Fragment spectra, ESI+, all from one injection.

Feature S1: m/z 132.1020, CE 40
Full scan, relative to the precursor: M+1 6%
1. 69.070|9% C5H9+ (CH5NO2 lost)
2. 86.096|100% C5H12N+ (CH2O2 lost)
Ion C6H14NO2+, likely [M+H]+ of C6H13NO2; structure open. Class: Carboxylic acids and derivatives. Eluted at 2.9 min.
Chance of each structure for C6H13NO2 [M+H]+: Leucine, CC(C)CC(N)C(=O)O, p=0.34; Isoleucine, CCC(C)C(N)C(=O)O, p=0.09; Norleucine, CCCCC(N)C(=O)O, p=0.04; none of these, p=0.53

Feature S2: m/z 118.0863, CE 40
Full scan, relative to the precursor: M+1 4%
1. 55.055|9% C4H7+ (CH5NO2 lost)
2. 72.081|100% C4H10N+ (CH2O2 lost)
3. 118.086|3% C5H12NO2+ precursor
Composition C5H12NO2+; not identified further. Class: Carboxylic acids and derivatives. Eluted at 3.1 min.

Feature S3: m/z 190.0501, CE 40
1. 50.017|5%
2. 60.944|6%
3. 91.054|7% C7H7+ (C3HNO3 lost)
4. 116.071|11%
5. 149.023|100% C8H5O3+ (C2H3N lost)
Composition C10H8NO3+; not identified further. Eluted at 3.2 min.

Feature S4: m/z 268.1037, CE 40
1. 59.049|5% C3H7O+
2. 69.070|2%
3. 73.028|100% C3H5O2+
4. 73.065|2%
5. 87.044|6% C4H7O2+
6. 89.060|18% C4H9O2+
7. 95.085|3%
8. 103.075|2%
9. 117.054|5% C5H9O3+
10. 119.049|4%
11. 133.086|4%
12. 136.062|15% C5H6N5+
13. 174.055|4%
Ion C10H14N5O4+, likely [M+H]+ of C10H13N5O4; structure open. Eluted at 3.3 min.
Chance of each structure for C10H13N5O4 [M+H]+: Adenosine, Nc1ncnc2c1ncn2C1OC(CO)C(O)C1O, p=0.10; none of these, p=0.90

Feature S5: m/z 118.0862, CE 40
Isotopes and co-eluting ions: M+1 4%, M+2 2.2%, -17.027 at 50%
1. 55.055|9% C4H7+ (CH5NO2 lost)
2. 72.081|100% C4H10N+ (CH2O2 lost)
Composition C5H12NO2+; not identified further. Class: Carboxylic acids and derivatives. Eluted at 3.3 min.

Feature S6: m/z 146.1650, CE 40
1. 58.065|7% C3H8N+ (C4H12N2 lost)
2. 62.929|4%
3. 64.927|3%
4. 72.081|100% C4H10N+ (C3H10N2 lost)
5. 75.092|4% C3H11N2+ (C4H9N lost)
6. 84.081|4%
7. 100.076|3%
8. 104.992|5%
9. 112.112|26%
10. 121.966|8%
11. 122.970|7%
12. 123.964|12%
13. 129.139|9% C7H17N2+ (NH3 lost)
14. 146.165|8% C7H20N3+ precursor
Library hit: spermidine; C7H19N3; [M+H]+; NCCCCNCCCN. Class: Organic nitrogen compounds > Organonitrogen compounds. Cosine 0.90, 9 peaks. Eluted at 3.4 min.

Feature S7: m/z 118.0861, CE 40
1. 55.055|9% C4H7+ (CH5NO2 lost)
2. 72.081|100% C4H10N+ (CH2O2 lost)
3. 118.086|2% C5H12NO2+ precursor
Composition C5H12NO2+; not identified further. Class: Carboxylic acids and derivatives. Eluted at 3.5 min.

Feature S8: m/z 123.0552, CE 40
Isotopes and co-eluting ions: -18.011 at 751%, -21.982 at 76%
1. 60.016|1%
2. 67.054|2% C5H7+ (CN2O lost)
3. 79.018|1% C5H3O+ (CH4N2 lost)
4. 79.054|1%
5. 80.050|9% C5H6N+ (HNCO lost)
6. 81.070|9%
7. 95.085|2%
8. 96.044|2% C5H6NO+ (HCN lost)
9. 105.074|1%
10. 123.055|100% C6H7N2O+ precursor
Nicotinamide, NC(=O)c1cccnc1; C6H6N2O, [M+H]+. No standard was run. Class: Pyridines and derivatives. Eluted at 3.5 min.
Chance of each structure for C6H6N2O [M+H]+: Nicotinamide, NC(=O)c1cccnc1, p=0.93; none of these, p=0.07

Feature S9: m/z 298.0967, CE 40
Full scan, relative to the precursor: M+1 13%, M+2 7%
1. 61.011|7% C2H5S+
2. 75.026|3% C3H7S+
3. 97.028|2% C5H5O2+
4. 136.062|100% C5H6N5+ protonated adenine
[M+H]+ of 5'-methylthioadenosine (C11H15N5O3S); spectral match. CSCC1OC(n2cnc3c(N)ncnc32)C(O)C1O. Belongs to Nucleosides, nucleotides, and analogues > 5-deoxyribonucleosides. Eluted at 3.8 min.

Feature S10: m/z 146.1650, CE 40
1. 58.065|5% C3H8N+ (C4H12N2 lost)
2. 64.927|4%
3. 72.081|100% C4H10N+ (C3H10N2 lost)
4. 75.092|5% C3H11N2+ (C4H9N lost)
5. 84.081|5%
6. 112.112|21%
7. 121.966|7%
8. 122.969|6%
9. 123.964|14%
10. 129.138|13% C7H17N2+ (NH3 lost)
11. 146.165|6% C7H20N3+ precursor
[M+H]+, C7H19N3, NCCCCNCCCN, spermidine [level 2]. Compound class: Organonitrogen compounds. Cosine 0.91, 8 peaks. Eluted at 3.9 min.

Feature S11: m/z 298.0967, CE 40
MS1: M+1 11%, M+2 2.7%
1. 61.011|6% C2H5S+
2. 75.026|3% C3H7S+
3. 97.029|2% C5H5O2+
4. 136.062|100% C5H6N5+ protonated adenine
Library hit: 5'-methylthioadenosine; C11H15N5O3S; [M+H]+; CSCC1OC(n2cnc3c(N)ncnc32)C(O)C1O. Compound class: Nucleosides, nucleotides, and analogues / 5-deoxyribonucleosides. Eluted at 4.0 min.

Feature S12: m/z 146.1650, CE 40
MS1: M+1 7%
1. 58.065|5% C3H8N+ (C4H12N2 lost)
2. 72.081|100% C4H10N+ (C3H10N2 lost)
3. 75.092|7% C3H11N2+ (C4H9N lost)
4. 84.081|5%
5. 112.112|26%
6. 121.966|2%
7. 122.970|3%
8. 123.965|6%
9. 129.139|10% C7H17N2+ (NH3 lost)
10. 146.165|7% C7H20N3+ precursor
Putatively spermidine (C7H19N3, [M+H]+): NCCCNCCCCN. Belongs to Organonitrogen compounds. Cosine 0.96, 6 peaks. Eluted at 4.1 min.

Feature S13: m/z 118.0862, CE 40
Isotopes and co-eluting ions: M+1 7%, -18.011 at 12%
1. 55.055|11% C4H7+ (CH5NO2 lost)
2. 72.081|100% C4H10N+ (CH2O2 lost)
3. 118.086|4% C5H12NO2+ precursor
Composition C5H12NO2+; not identified further. Class: Carboxylic acids and derivatives. Eluted at 4.1 min.

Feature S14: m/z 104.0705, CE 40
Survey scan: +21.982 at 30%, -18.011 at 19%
1. 56.050|15% C3H6N+ (CH4O2 lost)
2. 57.034|7% C3H5O+ (CH5NO lost)
3. 58.018|7%
4. 58.065|100% C3H8N+ (CH2O2 lost)
5. 60.081|8% C3H10N+ (CO2 lost)
6. 86.060|40% C4H8NO+ (H2O lost)
7. 87.044|26% C4H7O2+ (NH3 lost)
8. 104.071|25% C4H10NO2+ precursor
Ion C4H10NO2+, likely [M+H]+ of C4H9NO2; structure open. Eluted at 4.2 min.

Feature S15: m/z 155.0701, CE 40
1. 54.064|14%
2. 55.055|46% C4H7+
3. 67.054|25% C5H7+ (C3H4O3 lost)
4. 69.085|12%
5. 73.076|33%
6. 83.085|30% C6H11+ (C2O3 lost)
7. 95.894|13%
8. 97.065|23% C6H9O+ (C2H2O2 lost)
9. 109.101|24%
10. 114.066|15%
11. 114.092|28%
12. 116.929|17%
13. 127.075|100% C7H11O2+ (CO lost)
14. 155.070|28% C8H11O3+ precursor
Composition C8H11O3+; not identified further. Eluted at 4.2 min.

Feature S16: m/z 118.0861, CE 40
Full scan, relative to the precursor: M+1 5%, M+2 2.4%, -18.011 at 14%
1. 55.055|10% C4H7+ (CH5NO2 lost)
2. 72.081|100% C4H10N+ (CH2O2 lost)
3. 118.086|6% C5H12NO2+ precursor
Composition C5H12NO2+; not identified further. Class: Carboxylic acids and derivatives. Eluted at 4.3 min.

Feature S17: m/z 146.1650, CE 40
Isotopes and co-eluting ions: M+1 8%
1. 58.065|5% C3H8N+ (C4H12N2 lost)
2. 62.929|4%
3. 64.928|4%
4. 72.081|100% C4H10N+ (C3H10N2 lost)
5. 75.092|6% C3H11N2+ (C4H9N lost)
6. 84.081|5%
7. 112.112|27%
8. 121.966|7%
9. 122.970|5%
10. 123.964|15%
11. 129.139|11% C7H17N2+ (NH3 lost)
12. 146.165|7% C7H20N3+ precursor
Neutral formula C7H19N3 ([M+H]+); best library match spermidine, SMILES NCCCNCCCCN. Belongs to Organonitrogen compounds. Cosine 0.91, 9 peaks. Eluted at 4.3 min.

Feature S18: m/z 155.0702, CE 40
1. 53.942|6%
2. 55.055|49% C4H7+
3. 55.908|6%
4. 67.054|12% C5H7+ (C3H4O3 lost)
5. 69.070|10% C5H9+ (C3H2O3 lost)
6. 73.076|20%
7. 81.070|13% C6H9+ (C2H2O3 lost)
8. 83.085|28% C6H11+ (C2O3 lost)
9. 97.065|16% C6H9O+ (C2H2O2 lost)
10. 109.101|26%
11. 113.940|7%
12. 114.091|13%
13. 127.075|100% C7H11O2+ (CO lost)
14. 132.942|8%
15. 137.071|10%
16. 155.071|14% C8H11O3+ precursor
Composition C8H11O3+; not identified further. Eluted at 4.4 min.

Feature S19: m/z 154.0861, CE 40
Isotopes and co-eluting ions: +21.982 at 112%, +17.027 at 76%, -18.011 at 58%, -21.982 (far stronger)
1. 95.061|31%
2. 136.076|44% C8H10NO+ (H2O lost)
3. 154.087|100% C8H12NO2+ precursor
Composition C8H12NO2+; not identified further. Eluted at 4.4 min.
Chance of each structure for C8H11NO2 [M+H]+: 4-Deoxypyridoxine, Cc1ncc(CO)c(C)c1O, p=0.11; none of these, p=0.89

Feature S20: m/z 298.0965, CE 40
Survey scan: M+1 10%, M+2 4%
1. 61.011|6% C2H5S+
2. 75.026|2%
3. 136.062|100% C5H6N5+ protonated adenine
5'-methylthioadenosine, CSCC1OC(n2cnc3c(N)ncnc32)C(O)C1O; C11H15N5O3S, [M+H]+. No standard was run. Class: 5'-deoxyribonucleosides. Eluted at 4.4 min.
Chance of each structure for C11H15N5O3S [M+H]+: 5'-methylthioadenosine, CSCC1OC(n2cnc3c(N)ncnc32)C(O)C1O, p=0.96; none of these, p=0.04

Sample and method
Source: Mus musculus
Mass spectrometer: Thermo Q Exactive Plus Orbitrap
Study design: Bone marrow-derived macrophages from wild-type and ApoE-knockout mice were profiled by HILIC LC-MS metabolomics to test how ApoE affects mitochondrial and central carbon metabolism. Wild-type cells were also stimulated with IL-4.
This injection: time: 16 hours; treatment: IL-4; genotype: wild type; material: bone marrow-derived macrophages; dose: 20 ng/mL
Dataset: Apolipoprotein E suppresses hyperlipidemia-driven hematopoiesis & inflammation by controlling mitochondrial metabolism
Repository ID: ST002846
